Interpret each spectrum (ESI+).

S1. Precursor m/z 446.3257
119.0477 13 C8H7O+
121.1062 5
123.0452 17
136.0755 70 C8H10NO+
137.0778 4
147.0406 7
149.1273 5
165.0565 24 C12H7N+•
182.0794 100 C9H12NO3+
183.0821 6
265.2514 8 C18H33O+
443.3365 16
444.3367 10
446.3271 25 C27H44NO4+ precursor
Composition C27H44NO4+; not identified further. (p = 1.00). tR 6.8 min.

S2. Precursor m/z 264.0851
115.0558 11
120.0753 7
133.0643 7 C9H9O+
137.9213 4
143.0470 7
147.0430 11 C9H7O2+
161.0603 10
171.0424 16 C11H7O2+
188.9979 9
189.0537 100 C11H9O3+
190.0608 20 C11H10O3+•
201.1232 4
217.9667 5
220.1309 4
Composition C13H14NO5+; not identified further. Class: Carboxylic acids and derivatives. (p = 0.98). tR 2.4 min.

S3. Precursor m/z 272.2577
101.0747 7
210.0352 9
219.0551 8
222.9411 7
226.0459 8
236.2425 8
244.1373 8
247.9090 7
253.1449 11
253.9633 8
254.1979 9
254.2471 100 C16H32NO+
255.2471 22
272.2560 11 C16H34NO2+ precursor
Composition C16H34NO2+; not identified further. (p = 0.97). tR 4.8 min.

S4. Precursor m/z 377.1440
99.0458 3
170.0698 1
172.0858 8 C10H10N3+
173.0882 1
198.0660 2 C11H8N3O+
199.0632 1
200.0837 2
216.0780 4
243.0856 32
244.0884 5
359.1369 3
360.1353 1
377.1445 100 C17H21N4O6+ precursor
Putatively Riboflavin (C17H20N4O6, [M+H]+): Cc1cc2nc3c(=O)[nH]c(=O)nc-3n(CC(O)C(O)C(O)CO)c2cc1C. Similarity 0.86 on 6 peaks. tR 2.3 min.

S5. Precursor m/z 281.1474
116.0708 37 C5H10NO2+
119.0498 18
120.0842 8
136.0758 100 C8H10NO+
137.0781 36
139.1077 8
147.0484 9
165.0555 19 C12H7N+•
182.0816 24 C9H12NO3+
218.9255 9
235.0368 10
264.1228 27 C14H18NO4+
279.1288 16
281.1474 75 C14H21N2O4+ precursor
Ion C14H21N2O4+, likely [M+H]+ of C14H20N2O4; structure open. Class: Carboxylic acids and derivatives. (p = 0.91). tR 0.7 min.
Chance of each structure for C14H20N2O4 [M+H]+: 2-(5-aminopentanoylamino)-3-(4-hydroxyphenyl)propanoic acid, NCCCCC(=O)NC(Cc1ccc(O)cc1)C(=O)O (0.23); 2-(3-aminopentanoylamino)-3-(4-hydroxyphenyl)propanoic acid, CCC(N)CC(=O)NC(Cc1ccc(O)cc1)C(=O)O (0.06); 2-(4-aminopentanoylamino)-3-(4-hydroxyphenyl)propanoic acid, CC(N)CCC(=O)NC(Cc1ccc(O)cc1)C(=O)O (0.05); something else (0.66)

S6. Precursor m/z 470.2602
84.0466 15
86.1006 7
101.0714 38 C4H9N2O+
183.1118 29 C9H15N2O2+
211.1063 16 C10H15N2O3+
242.1499 24
243.1340 28 C11H19N2O4+
244.1347 8
260.1628 30 C16H22NO2+
339.1670 100
340.1602 9 C14H22N5O5+
452.2502 8 C21H34N5O6+
468.2385 7
470.2603 51 C21H36N5O7+ precursor
Ion C21H36N5O7+, likely [M+H]+ of C21H35N5O7; structure open. (p = 0.95). tR 2.8 min.
Chance of each structure for C21H35N5O7 [M+H]+: CC(C)CC(NC(=O)C(CCC(N)=O)NC(=O)C(NC(=O)C1CCC(=O)N1)C(C)C)C(=O)O (in silico) (0.12); CCC(C)C(NC(=O)C(CCC(N)=O)NC(=O)C(NC(=O)C1CCC(=O)N1)C(C)C)C(=O)O (in silico) (0.07); something else (0.81)

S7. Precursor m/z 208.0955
84.9607 4
91.0560 3
98.0020 4
103.0560 4
120.0817 100
121.0833 3
121.9188 3
131.0522 4
148.0801 4
149.0585 3 C9H9O2+ (*C(Cc1ccccc1)C(=O)O)
162.0899 25 C10H12NO+
166.0846 53 C9H12NO2+
187.0654 4
202.9798 4
Putatively N-acetylphenylalanine (C11H13NO3, [M+H]+): CC(=O)NC(Cc1ccccc1)C(=O)O. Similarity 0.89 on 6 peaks. tR 2.5 min.

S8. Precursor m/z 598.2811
126.0552 31 C6H8NO2+
138.0547 15 C7H8NO2+
144.0639 18 C6H10NO3+
186.0738 31 C8H12NO4+
187.1443 6 C9H19N2O2+
204.0845 81 C8H14NO5+
205.0869 7
233.1474 78 C10H21N2O4+
234.1493 9
366.1381 100 C14H24NO10+
367.1417 21
436.2301 61 C23H34NO7+
437.2271 8 C22H33N2O7+
598.2783 10 C24H44N3O14+ precursor
Ion C24H44N3O14+, likely [M+H]+ of C24H43N3O14; structure open. Class: Organooxygen compounds. (p = 0.98). tR 0.6 min.
Chance of each structure for C24H43N3O14 [M+H]+: CCC(C)C(NC(=O)C(N)C(C)OC1OC(CO)C(O)C(OC2OC(CO)C(O)C(O)C2O)C1NC(C)=O)C(=O)O (in silico) (0.11); CC(=O)NC1C(OC(C)C(N)C(=O)NC(CC(C)C)C(=O)O)OC(CO)C(O)C1OC1OC(CO)C(O)C(O)C1O (in silico) (0.04); something else (0.85)

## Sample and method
Organism: Homo sapiens
Instrument: impact
Study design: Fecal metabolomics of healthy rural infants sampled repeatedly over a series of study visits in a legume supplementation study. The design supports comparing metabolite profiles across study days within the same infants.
Sample metadata: extract: ethanol-water (9:1); clinical group: healthy; time: day 2; method: C18 reverse phase, ESI positive, Maxis Impact HD; material: feces
Dataset: Malawi Legume Study
Keywords: Stool, metabolomics
Accession: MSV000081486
